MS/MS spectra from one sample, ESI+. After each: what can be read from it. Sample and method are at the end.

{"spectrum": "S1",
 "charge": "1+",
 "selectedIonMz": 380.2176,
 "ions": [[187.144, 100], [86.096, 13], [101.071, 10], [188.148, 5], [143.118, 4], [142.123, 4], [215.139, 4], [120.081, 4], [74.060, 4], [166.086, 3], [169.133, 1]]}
Likely formula C19H29N3O5 ([M+H]+, ion C19H30N3O5+). Class: Polypeptides. Estimated probability 1.00. Elutes at 200 s.
Candidates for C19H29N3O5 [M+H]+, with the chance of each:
- Thr-Ile-Phe, CCC(C)C(NC(=O)C(N)C(C)O)C(=O)NC(Cc1ccccc1)C(=O)O (44%)
- Thr-Leu-Phe, CC(C)CC(NC(=O)C(N)C(C)O)C(=O)NC(Cc1ccccc1)C(=O)O (7%)
- something else (49%)
Peak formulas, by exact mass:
- 187.144 C9H19N2O2+ loss of C10H11NO3
- 143.118 C7H15N2O+
- 101.071 C4H9N2O+
- 86.096 C5H12N+

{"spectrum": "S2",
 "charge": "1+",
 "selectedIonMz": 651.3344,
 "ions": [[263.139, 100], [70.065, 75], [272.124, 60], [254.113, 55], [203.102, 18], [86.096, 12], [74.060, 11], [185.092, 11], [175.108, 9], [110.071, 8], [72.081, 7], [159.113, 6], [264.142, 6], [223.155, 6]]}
Likely formula C30H46N6O10 ([M+H]+, ion C30H47N6O10+). Estimated probability 0.98. Elutes at 201 s.
Candidates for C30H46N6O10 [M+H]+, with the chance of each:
- CC(C)C(NC(=O)C(CO)NC(=O)C(NC(=O)C(N)C(C)O)C(C)O)C(=O)N1CCCC1C(=O)NC(Cc1ccccc1)C(=O)O (in silico) (13%)
- something else (87%)
Peak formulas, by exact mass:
- 272.124 C11H18N3O5+
- 263.139 C14H19N2O3+
- 254.113 C11H16N3O4+
- 223.155 C11H19N4O+
- 203.102 C8H15N2O4+
- 185.092 C8H13N2O3+
- 175.108 C7H15N2O3+
- 159.113 C7H15N2O2+
- 110.071 C5H8N3+
- 86.096 C5H12N+
- 74.060 C3H8NO+
- 72.081 C4H10N+
- 70.065 C4H8N+

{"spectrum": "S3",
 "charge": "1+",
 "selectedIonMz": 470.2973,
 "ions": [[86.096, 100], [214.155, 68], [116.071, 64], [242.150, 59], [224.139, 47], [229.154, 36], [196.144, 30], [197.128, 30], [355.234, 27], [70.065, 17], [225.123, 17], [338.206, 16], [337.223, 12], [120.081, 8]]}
Likely formula C22H39N5O6 ([M+H]+, ion C22H40N5O6+). Estimated probability 0.99. Elutes at 202 s.
Candidates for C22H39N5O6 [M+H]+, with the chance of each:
- Gln-Leu-Leu-Pro, CC(C)CC(NC(=O)C(N)CCC(N)=O)C(=O)NC(CC(C)C)C(=O)N1CCCC1C(=O)O (10%)
- something else (90%)
Peak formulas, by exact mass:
- 355.234 C17H31N4O4+ loss of C5H9NO2
- 337.223 C17H29N4O3+ loss of C5H11NO3
- 242.150 C11H20N3O3+
- 229.154 C11H21N2O3+
- 225.123 C11H17N2O3+
- 224.139 C11H18N3O2+
- 214.155 C10H20N3O2+
- 197.128 C10H17N2O2+
- 196.144 C10H18N3O+
- 120.081 C8H10N+
- 116.071 C5H10NO2+
- 86.096 C5H12N+
- 70.065 C4H8N+

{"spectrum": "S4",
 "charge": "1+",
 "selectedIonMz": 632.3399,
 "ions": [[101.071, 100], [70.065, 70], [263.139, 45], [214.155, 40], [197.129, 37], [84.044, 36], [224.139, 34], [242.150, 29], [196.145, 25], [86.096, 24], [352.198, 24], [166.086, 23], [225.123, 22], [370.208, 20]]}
Likely formula C30H45N7O8 ([M+H]+, ion C30H46N7O8+). Class: Polypeptides. Estimated probability 0.99. Elutes at 202 s.
Candidates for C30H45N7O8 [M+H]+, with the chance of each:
- CC(C)CC(NC(=O)C(N)CCC(N)=O)C(=O)NC(CCC(N)=O)C(=O)N1CCCC1C(=O)NC(Cc1ccccc1)C(=O)O (in silico) (19%)
- something else (81%)
Peak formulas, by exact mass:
- 370.208 C16H28N5O5+
- 352.198 C16H26N5O4+
- 263.139 C14H19N2O3+
- 242.150 C11H20N3O3+
- 225.123 C11H17N2O3+
- 224.139 C11H18N3O2+
- 214.155 C10H20N3O2+
- 197.129 C10H17N2O2+
- 196.145 C10H18N3O+
- 166.086 C9H12NO2+
- 101.071 C4H9N2O+
- 86.096 C5H12N+
- 84.044 C4H6NO+
- 70.065 C4H8N+

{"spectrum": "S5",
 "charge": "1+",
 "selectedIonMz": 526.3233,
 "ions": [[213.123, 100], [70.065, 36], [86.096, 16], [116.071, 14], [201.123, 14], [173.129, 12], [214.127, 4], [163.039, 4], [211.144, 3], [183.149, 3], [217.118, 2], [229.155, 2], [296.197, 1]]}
Composition C25H44N5O7+; not identified further. Class: Polypeptides. Estimated probability 0.97. Elutes at 200 s.
Peak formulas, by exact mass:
- 213.123 C10H17N2O3+
- 201.123 C9H17N2O3+
- 173.129 C8H17N2O2+
- 163.039 C9H7O3+
- 116.071 C5H10NO2+
- 86.096 C5H12N+
- 70.065 C4H8N+

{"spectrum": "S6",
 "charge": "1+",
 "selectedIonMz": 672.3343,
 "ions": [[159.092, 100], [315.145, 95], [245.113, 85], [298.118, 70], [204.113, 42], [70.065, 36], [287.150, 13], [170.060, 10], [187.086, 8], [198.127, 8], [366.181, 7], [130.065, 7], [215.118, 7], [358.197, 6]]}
Likely formula C32H45N7O9 ([M+H]+, ion C32H46N7O9+). Class: Polypeptides. Estimated probability 0.97. Elutes at 203 s.
Candidates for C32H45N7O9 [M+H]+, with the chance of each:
- CCC(C)C(NC(=O)C(CCC(N)=O)NC(=O)C(N)Cc1c[nH]c2ccccc12)C(=O)N1CCCC1C(=O)NC(CCC(=O)O)C(=O)O (in silico) (13%)
- CC(C)CC(NC(=O)C(CCC(N)=O)NC(=O)C(N)Cc1c[nH]c2ccccc12)C(=O)N1CCCC1C(=O)NC(CCC(=O)O)C(=O)O (in silico) (7%)
- something else (80%)
Peak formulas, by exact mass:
- 366.181 C21H24N3O3+
- 358.197 C16H28N3O6+
- 298.118 C16H16N3O3+
- 287.150 C15H19N4O2+
- 245.113 C10H17N2O5+
- 215.118 C13H15N2O+
- 204.113 C11H14N3O+
- 198.127 C14H16N+
- 187.086 C11H11N2O+
- 170.060 C11H8NO+
- 159.092 C10H11N2+
- 130.065 C9H8N+
- 70.065 C4H8N+

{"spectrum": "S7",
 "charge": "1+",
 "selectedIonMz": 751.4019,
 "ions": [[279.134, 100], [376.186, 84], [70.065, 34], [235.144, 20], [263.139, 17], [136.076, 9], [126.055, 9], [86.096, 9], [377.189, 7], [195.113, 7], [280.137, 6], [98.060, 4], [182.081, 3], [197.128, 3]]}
Composition C39H55N6O9+; not identified further. Class: Polypeptides. Estimated probability 0.96. Elutes at 204 s.
Peak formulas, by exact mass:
- 376.186 C19H26N3O5+
- 279.134 C14H19N2O4+
- 263.139 C14H19N2O3+
- 235.144 C13H19N2O2+
- 195.113 C10H15N2O2+
- 136.076 C8H10NO+
- 126.055 C6H8NO2+
- 98.060 C5H8NO+
- 86.096 C5H12N+
- 70.065 C4H8N+

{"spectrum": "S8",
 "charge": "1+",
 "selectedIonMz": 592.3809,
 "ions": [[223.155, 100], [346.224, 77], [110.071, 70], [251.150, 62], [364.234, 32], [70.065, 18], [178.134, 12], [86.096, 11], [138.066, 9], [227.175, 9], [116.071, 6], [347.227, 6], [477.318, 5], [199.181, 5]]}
Likely formula C29H49N7O6 ([M+H]+, ion C29H50N7O6+). Estimated probability 0.98. Elutes at 200 s.
Peak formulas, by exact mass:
- 477.318 C24H41N6O4+ loss of C5H9NO2
- 364.234 C18H30N5O3+
- 251.150 C12H19N4O2+
- 227.175 C12H23N2O2+
- 223.155 C11H19N4O+
- 199.181 C11H23N2O+
- 178.134 C10H16N3+
- 138.066 C6H8N3O+
- 116.071 C5H10NO2+
- 110.071 C5H8N3+
- 86.096 C5H12N+
- 70.065 C4H8N+

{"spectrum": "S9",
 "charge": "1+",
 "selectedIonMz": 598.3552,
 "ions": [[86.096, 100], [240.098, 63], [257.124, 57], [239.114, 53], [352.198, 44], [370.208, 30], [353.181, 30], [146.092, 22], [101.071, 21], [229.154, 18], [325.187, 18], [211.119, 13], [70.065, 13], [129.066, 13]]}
Likely formula C27H47N7O8 ([M+H]+, ion C27H48N7O8+). Class: Polypeptides. Estimated probability 0.98. Elutes at 200 s.
Peak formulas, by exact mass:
- 370.208 C16H28N5O5+
- 353.181 C14H23N7O4+•
- 257.124 C10H17N4O4+
- 240.098 C10H14N3O4+
- 239.114 C10H15N4O3+
- 229.154 C11H21N2O3+
- 211.119 C9H15N4O2+
- 146.092 C5H12N3O2+
- 129.066 C5H9N2O2+
- 101.071 C4H9N2O+
- 86.096 C5H12N+
- 70.065 C4H8N+

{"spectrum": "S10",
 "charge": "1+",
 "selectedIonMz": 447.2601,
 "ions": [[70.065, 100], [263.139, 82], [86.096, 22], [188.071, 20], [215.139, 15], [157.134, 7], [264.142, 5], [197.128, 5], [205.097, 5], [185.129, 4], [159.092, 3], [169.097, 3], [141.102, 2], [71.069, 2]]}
Likely formula C23H34N4O5 ([M+H]+, ion C23H35N4O5+). Class: Polypeptides. Estimated probability 0.96. Elutes at 204 s.
Peak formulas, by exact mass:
- 263.139 C14H19N2O3+ loss of C9H16N2O2
- 215.139 C10H19N2O3+
- 205.097 C11H13N2O2+
- 197.128 C10H17N2O2+
- 188.071 C11H10NO2+
- 185.129 C9H17N2O2+
- 157.134 C8H17N2O+
- 86.096 C5H12N+
- 70.065 C4H8N+

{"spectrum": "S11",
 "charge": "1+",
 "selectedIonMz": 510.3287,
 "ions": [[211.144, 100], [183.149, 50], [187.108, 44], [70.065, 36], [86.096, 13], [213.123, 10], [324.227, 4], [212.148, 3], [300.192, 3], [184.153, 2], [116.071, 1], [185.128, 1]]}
Likely formula C25H43N5O6 ([M+H]+, ion C25H44N5O6+). Class: Polypeptides. Estimated probability 0.99. Elutes at 201 s.
Peak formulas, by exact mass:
- 213.123 C10H17N2O3+
- 211.144 C11H19N2O2+
- 187.108 C8H15N2O3+
- 183.149 C10H19N2O+
- 86.096 C5H12N+
- 70.065 C4H8N+

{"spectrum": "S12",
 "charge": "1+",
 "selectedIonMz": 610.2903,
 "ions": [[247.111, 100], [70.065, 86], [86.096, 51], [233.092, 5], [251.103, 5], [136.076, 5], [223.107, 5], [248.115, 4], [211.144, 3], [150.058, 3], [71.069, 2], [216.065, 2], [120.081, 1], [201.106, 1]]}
Composition C28H44N5O8S+; not identified further. Class: Polypeptides. Estimated probability 0.98. Elutes at 204 s.
Peak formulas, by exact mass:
- 251.103 C12H15N2O4+
- 233.092 C12H13N2O3+
- 223.107 C11H15N2O3+
- 136.076 C8H10NO+
- 86.096 C5H12N+
- 70.065 C4H8N+

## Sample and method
Study organism: Mammalia
Acquired on: Q Exactive
Extract: 50% methanol
Method: LC-MS/MS, Q Exactive, DDA
Material: in vitro digested food
Data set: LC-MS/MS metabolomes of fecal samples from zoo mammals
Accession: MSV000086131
